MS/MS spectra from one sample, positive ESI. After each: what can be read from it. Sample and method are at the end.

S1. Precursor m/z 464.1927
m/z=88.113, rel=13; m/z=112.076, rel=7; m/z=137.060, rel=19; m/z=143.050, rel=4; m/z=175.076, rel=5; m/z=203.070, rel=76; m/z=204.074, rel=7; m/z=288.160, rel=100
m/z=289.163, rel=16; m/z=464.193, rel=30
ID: Ion C23H30NO9+, likely [M+H]+ of C23H29NO9; structure open. Likely class: Organooxygen compounds. Estimated probability 0.97. tR 1.6 min.
Peak assignments: 88.113 = C5H14N+; 112.076 = C6H10NO+; 137.060 = C8H9O2+; 143.050 = C10H7O+; 175.076 = C11H11O2+; 203.070 = C12H11O3+; 288.160 = C17H22NO3+; 464.193 = C23H30NO9+ precursor
Possible structures for C23H29NO9 [M+H]+ (probability): COc1cc(C=CC=CC(=O)N2CCCCC2)ccc1OC1OC(C(=O)O)C(O)C(O)C1O (in silico): 21%; COc1ccc(C=CC=CC(=O)N2CCCCC2)cc1OC1OC(C(=O)O)C(O)C(O)C1O (in silico): 3%; something else: 76%

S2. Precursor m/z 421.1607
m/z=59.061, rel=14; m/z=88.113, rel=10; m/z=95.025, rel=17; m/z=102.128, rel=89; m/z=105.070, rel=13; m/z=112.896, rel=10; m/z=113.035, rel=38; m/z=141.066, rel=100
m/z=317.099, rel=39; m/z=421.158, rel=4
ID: Ion C20H25N2O8+, likely [M+H]+ of C20H24N2O8; structure open. Likely class: Organooxygen compounds. Estimated probability 0.94. tR 1.7 min.
Peak assignments: 59.061 = C2H7N2+; 88.113 = C5H14N+; 95.025 = C4H3N2O+; 102.128 = C6H16N+; 105.070 = C8H9+; 113.035 = C4H5N2O2+; 141.066 = C6H9N2O2+; 317.099 = C12H17N2O8+; 421.158 = C20H25N2O8+ precursor

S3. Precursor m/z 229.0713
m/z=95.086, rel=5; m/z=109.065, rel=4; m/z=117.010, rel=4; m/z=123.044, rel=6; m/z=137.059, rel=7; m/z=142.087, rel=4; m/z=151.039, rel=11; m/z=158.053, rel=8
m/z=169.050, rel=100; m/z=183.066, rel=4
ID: Ion C10H13O6+, likely [M+H]+ of C10H12O6; structure open. Estimated probability 0.86. tR 1.7 min.
Peak assignments: 95.086 = C7H11+; 109.065 = C7H9O+; 123.044 = C7H7O2+; 137.059 = C8H9O2+ (C2H4O4 lost); 151.039 = C8H7O3+ (C2H6O3 lost); 169.050 = C8H9O4+ (C2H4O2 lost)

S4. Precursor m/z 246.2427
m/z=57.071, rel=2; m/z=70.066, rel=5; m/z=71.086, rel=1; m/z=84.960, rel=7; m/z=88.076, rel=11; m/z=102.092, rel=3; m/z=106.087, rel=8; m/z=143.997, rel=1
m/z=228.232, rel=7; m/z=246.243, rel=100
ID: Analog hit: Lauryldiethanolamine | CCCCCCCCCCCCN(CCO)CCO | [M+H]+ | delta -28.0313 | -C2H4. Ion C14H32NO2+, neutral C14H31NO2. The link is tentative. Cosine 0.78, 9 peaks. tR 2.0 min.
Peak assignments: 57.071 = C4H9+; 70.066 = C4H8N+; 71.086 = C5H11+; 88.076 = C4H10NO+; 102.092 = C5H12NO+; 106.087 = C4H12NO2+; 228.232 = C14H30NO+ (H2O lost); 246.243 = C14H32NO2+ precursor

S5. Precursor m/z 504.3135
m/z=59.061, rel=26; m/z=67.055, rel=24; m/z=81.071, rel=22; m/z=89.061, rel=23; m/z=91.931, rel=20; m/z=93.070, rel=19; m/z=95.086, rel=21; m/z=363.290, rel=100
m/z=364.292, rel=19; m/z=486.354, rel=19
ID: Composition C25H47NO7P+; not identified further. Likely class: Glycerophospholipids. Estimated probability 1.00. tR 3.6 min.
Peak assignments: 67.055 = C5H7+; 81.071 = C6H9+; 93.070 = C7H9+; 95.086 = C7H11+; 363.290 = C23H39O3+

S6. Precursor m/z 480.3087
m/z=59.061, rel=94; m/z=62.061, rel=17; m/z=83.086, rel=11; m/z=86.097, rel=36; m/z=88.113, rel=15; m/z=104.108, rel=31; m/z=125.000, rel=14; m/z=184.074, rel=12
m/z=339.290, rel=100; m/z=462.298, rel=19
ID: Composition C23H47NO7P+; not identified further. Likely class: Glycerophospholipids. Estimated probability 1.00. tR 4.4 min.
Peak assignments: 62.061 = C2H8NO+; 83.086 = C6H11+; 86.097 = C5H12N+; 88.113 = C5H14N+; 104.108 = C5H14NO+; 125.000 = C2H6O4P+; 339.290 = C21H39O3+; 462.298 = C23H45NO6P+ (H2O lost)

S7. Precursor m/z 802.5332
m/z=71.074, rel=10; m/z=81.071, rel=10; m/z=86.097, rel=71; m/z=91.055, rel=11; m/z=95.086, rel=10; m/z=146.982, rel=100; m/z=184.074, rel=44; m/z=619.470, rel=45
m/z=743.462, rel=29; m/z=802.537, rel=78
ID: Lipid PC 36:5 (C44H78NO8P, [M+Na]+); chains and positions are not fixed. Estimated probability 0.90. tR 11.6 min.
Peak assignments: 81.071 = C6H9+; 86.097 = C5H12N+; 91.055 = C7H7+; 95.086 = C7H11+; 146.982 = C2H5NaO4P+; 743.462 = C41H69NaO8P+ (C3H9N lost); 802.537 = C44H78NNaO8P+ precursor

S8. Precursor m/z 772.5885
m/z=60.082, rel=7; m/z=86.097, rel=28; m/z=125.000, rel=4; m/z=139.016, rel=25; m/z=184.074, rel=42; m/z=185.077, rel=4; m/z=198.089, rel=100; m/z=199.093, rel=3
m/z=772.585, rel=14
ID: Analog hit: PC 34:2 | [M+H]+ | delta +14.0157 | +CH2. Formula C43H82NO8P, [M+H]+. Probably one more CH2 (methylated form or homolog); the site is not known. Treat the relationship as a lead only. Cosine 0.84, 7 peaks. tR 12.6 min.
Peak assignments: 86.097 = C5H12N+; 125.000 = C2H6O4P+; 139.016 = C3H8O4P+; 198.089 = C6H17NO4P+; 772.585 = C43H83NO8P+ precursor

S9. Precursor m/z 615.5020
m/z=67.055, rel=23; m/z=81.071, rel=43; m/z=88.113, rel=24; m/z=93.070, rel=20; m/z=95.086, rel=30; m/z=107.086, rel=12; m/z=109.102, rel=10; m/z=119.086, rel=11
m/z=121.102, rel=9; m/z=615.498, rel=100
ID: Ion C39H67O5+, likely [M+H]+ of C39H66O5; structure open. Likely class: Glycerolipids. Estimated probability 0.90. tR 12.8 min.
Peak assignments: 67.055 = C5H7+; 81.071 = C6H9+; 93.070 = C7H9+; 95.086 = C7H11+; 107.086 = C8H11+; 109.102 = C8H13+; 119.086 = C9H11+; 121.102 = C9H13+; 615.498 = C39H67O5+ precursor

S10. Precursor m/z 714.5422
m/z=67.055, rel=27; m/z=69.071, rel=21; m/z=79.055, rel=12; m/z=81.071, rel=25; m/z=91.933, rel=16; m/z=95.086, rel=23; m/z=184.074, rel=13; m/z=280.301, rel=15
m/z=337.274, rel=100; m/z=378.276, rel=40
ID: Composition C40H77NO7P+; not identified further. Likely class: Glycerophospholipids. Estimated probability 0.98. tR 13.3 min.
Peak assignments: 67.055 = C5H7+; 69.071 = C5H9+; 79.055 = C6H7+; 81.071 = C6H9+; 95.086 = C7H11+; 280.301 = C19H38N+; 337.274 = C21H37O3+; 378.276 = C19H41NO4P+

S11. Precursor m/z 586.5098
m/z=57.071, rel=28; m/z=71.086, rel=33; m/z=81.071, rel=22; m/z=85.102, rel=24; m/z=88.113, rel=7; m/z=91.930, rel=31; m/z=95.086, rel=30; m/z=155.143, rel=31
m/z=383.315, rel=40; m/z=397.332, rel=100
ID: Ion C34H68NO6+, likely [M+NH4]+ of C34H64O6; structure open. Likely class: Glycerolipids. Estimated probability 0.99. tR 13.3 min.
Peak assignments: 57.071 = C4H9+; 71.086 = C5H11+; 81.071 = C6H9+; 85.102 = C6H13+; 95.086 = C7H11+; 155.143 = C10H19O+; 383.315 = C23H43O4+; 397.332 = C24H45O4+

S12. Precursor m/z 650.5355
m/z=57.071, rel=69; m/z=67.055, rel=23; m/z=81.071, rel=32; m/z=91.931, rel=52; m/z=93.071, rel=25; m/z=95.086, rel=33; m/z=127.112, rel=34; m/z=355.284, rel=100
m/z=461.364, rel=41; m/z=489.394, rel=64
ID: Level 3: TG 36:3 | C39H68O6 | [M+NH4]+. Only the total of carbons and double bonds is known. tR 13.3 min.
Peak assignments: 57.071 = C4H9+; 67.055 = C5H7+; 81.071 = C6H9+; 93.071 = C7H9+; 95.086 = C7H11+; 127.112 = C8H15O+; 355.284 = C21H39O4+; 461.364 = C29H49O4+; 489.394 = C31H53O4+

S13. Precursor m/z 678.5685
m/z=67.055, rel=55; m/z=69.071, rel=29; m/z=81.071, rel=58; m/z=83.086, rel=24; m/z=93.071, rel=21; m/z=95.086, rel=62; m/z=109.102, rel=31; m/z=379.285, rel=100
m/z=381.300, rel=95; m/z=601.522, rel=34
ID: Best ion formula, uncertain: C41H76NO6+. tR 13.9 min.
Peak assignments: 67.055 = C5H7+; 69.071 = C5H9+; 81.071 = C6H9+; 83.086 = C6H11+; 93.071 = C7H9+; 95.086 = C7H11+; 109.102 = C8H13+; 379.285 = C23H39O4+; 381.300 = C23H41O4+; 601.522 = C39H69O4+ (C2H7NO2 lost)

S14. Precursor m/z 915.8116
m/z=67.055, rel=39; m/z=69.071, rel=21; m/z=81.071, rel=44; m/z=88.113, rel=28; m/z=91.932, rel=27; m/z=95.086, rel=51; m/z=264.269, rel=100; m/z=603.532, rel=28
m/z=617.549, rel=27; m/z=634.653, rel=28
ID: Composition C57H107N2O6+; not identified further. This ion alone may not settle the call. Estimated probability 0.93. tR 17.0 min.
Peak assignments: 67.055 = C5H7+; 69.071 = C5H9+; 81.071 = C6H9+; 88.113 = C5H14N+; 95.086 = C7H11+; 264.269 = C18H34N+; 603.532 = C34H71N2O6+; 634.653 = C42H84NO2+

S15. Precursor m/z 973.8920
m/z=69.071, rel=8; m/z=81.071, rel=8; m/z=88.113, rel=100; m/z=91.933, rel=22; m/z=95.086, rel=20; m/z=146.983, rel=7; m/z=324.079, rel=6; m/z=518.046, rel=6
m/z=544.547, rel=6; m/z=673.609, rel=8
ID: Composition C61H117N2O6+; not identified further. This ion alone may not settle the call. Estimated probability 0.95. tR 17.4 min.
Peak assignments: 69.071 = C5H9+; 81.071 = C6H9+; 88.113 = C5H14N+; 95.086 = C7H11+; 544.547 = C37H70NO+; 673.609 = C39H81N2O6+

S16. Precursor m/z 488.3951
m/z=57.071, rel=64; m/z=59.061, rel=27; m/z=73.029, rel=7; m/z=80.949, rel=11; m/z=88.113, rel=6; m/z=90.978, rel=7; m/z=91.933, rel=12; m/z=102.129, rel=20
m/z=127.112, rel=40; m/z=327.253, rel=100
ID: Composition C27H54NO6+; not identified further. Likely class: Glycerolipids. Estimated probability 1.00. tR 18.8 min.
Peak assignments: 57.071 = C4H9+; 73.029 = C3H5O2+; 127.112 = C8H15O+; 327.253 = C19H35O4+

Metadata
Organism: Homo sapiens
Acquired on: Q-Exactive
Preparation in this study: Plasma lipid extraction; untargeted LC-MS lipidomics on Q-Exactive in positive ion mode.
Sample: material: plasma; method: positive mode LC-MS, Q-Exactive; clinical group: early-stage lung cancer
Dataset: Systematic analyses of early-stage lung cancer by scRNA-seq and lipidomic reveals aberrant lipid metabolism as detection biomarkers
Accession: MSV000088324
